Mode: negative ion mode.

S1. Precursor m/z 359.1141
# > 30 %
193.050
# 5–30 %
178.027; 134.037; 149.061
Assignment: Ion C19H19O7-, likely [M-H]- of C19H20O7; structure open. Confidence 0.93. RT = 8.2 min CE 30.

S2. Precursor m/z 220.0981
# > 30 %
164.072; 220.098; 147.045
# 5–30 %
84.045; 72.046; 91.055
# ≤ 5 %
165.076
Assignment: 3-phenyl-2-(propanoylamino)propanoic acid, CCC(=O)NC(Cc1ccccc1)C(=O)O; C12H15NO3, [M-H]-. No standard was run. Confidence 0.93. RT = 8.2 min CE 30.
Ranked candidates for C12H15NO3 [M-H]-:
  3-phenyl-2-(propanoylamino)propanoic acid, CCC(=O)NC(Cc1ccccc1)C(=O)O 93%
  none of these 7%

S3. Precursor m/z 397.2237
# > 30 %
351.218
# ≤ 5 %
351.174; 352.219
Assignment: Ion formula C21H33O7-; adduct and structure open. Confidence 1.00. RT = 8.3 min CE 30.

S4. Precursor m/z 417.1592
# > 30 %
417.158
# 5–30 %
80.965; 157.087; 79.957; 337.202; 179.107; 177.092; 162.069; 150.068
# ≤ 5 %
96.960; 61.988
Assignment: Ion C19H29O8S-, likely [M-H]- of C19H30O8S; structure open. Confidence 0.89. RT = 8.4 min CE 30.

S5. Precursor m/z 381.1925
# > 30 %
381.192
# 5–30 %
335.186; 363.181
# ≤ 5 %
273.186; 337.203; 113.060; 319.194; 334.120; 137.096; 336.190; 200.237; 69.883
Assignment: Ion formula C20H29O7-; adduct and structure open. Confidence 1.00. RT = 8.5 min CE 30.

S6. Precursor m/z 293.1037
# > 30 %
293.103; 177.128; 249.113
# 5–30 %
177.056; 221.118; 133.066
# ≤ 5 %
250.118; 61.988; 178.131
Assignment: Ion C15H17O6-, likely [M-H]- of C15H18O6; structure open. Confidence 0.85. RT = 8.6 min CE 30.

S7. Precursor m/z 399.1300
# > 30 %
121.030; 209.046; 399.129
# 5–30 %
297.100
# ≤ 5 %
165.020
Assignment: Ion C18H23O10-, likely [M-H]- of C18H24O10; structure open. Likely class: Benzene and substituted derivatives. Confidence 0.96. RT = 8.6 min CE 30.
Ranked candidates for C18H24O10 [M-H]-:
  O=C(O)COCCOCCOCCOC(=O)c1ccc(C(=O)OCCO)cc1 (in silico) 17%
  none of these 83%

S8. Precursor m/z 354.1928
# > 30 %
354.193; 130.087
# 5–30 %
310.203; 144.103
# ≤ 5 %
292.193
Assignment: Ion C18H28NO6-, likely [M-H]- of C18H29NO6; structure open. Confidence 0.98. RT = 8.6 min CE 30.

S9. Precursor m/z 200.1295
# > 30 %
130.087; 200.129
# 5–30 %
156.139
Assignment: Ion C10H18NO3-, likely [M-H]- of C10H19NO3; structure open. Confidence 0.99. RT = 8.7 min CE 30.
Ranked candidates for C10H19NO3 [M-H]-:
  C4:0 N-Acyl Leucine, CCCC(=O)NC(CC(C)C)C(=O)O 19%
  N-butyryl-isoleucine, CCCC(=O)NC(C(=O)O)C(C)CC 3%
  none of these 78%

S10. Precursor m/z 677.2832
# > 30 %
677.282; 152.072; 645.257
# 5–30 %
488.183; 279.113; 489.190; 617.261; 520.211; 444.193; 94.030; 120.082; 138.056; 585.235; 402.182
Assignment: Ion formula C35H41N4O10-; adduct and structure open. Confidence 0.97. RT = 8.7 min CE 30.

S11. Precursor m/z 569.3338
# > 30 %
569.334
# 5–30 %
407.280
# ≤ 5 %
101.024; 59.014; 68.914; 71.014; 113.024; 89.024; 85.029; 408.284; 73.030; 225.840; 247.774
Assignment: Ion formula C30H49O10-; adduct and structure open. Confidence 1.00. RT = 8.7 min CE 30.

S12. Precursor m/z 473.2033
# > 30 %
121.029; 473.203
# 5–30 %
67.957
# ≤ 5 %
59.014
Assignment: Ion formula probably C22H33O11-. Confidence 0.59. RT = 8.8 min CE 30.
Ranked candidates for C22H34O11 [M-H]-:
  O=C(O)c1ccc(C(=O)OCCOCCOCCOCCOCCOCCOCCO)cc1 (in silico) 8%
  O=C(O)c1ccccc1C(=O)OCCOCCOCCOCCOCCOCCOCCO (in silico) 3%
  O=C(O)c1cccc(C(=O)OCCOCCOCCOCCOCCOCCOCCO)c1 (in silico) 3%
  none of these 86%

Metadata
MS platform: Thermo Scientific Q Exactive Plus
Accession: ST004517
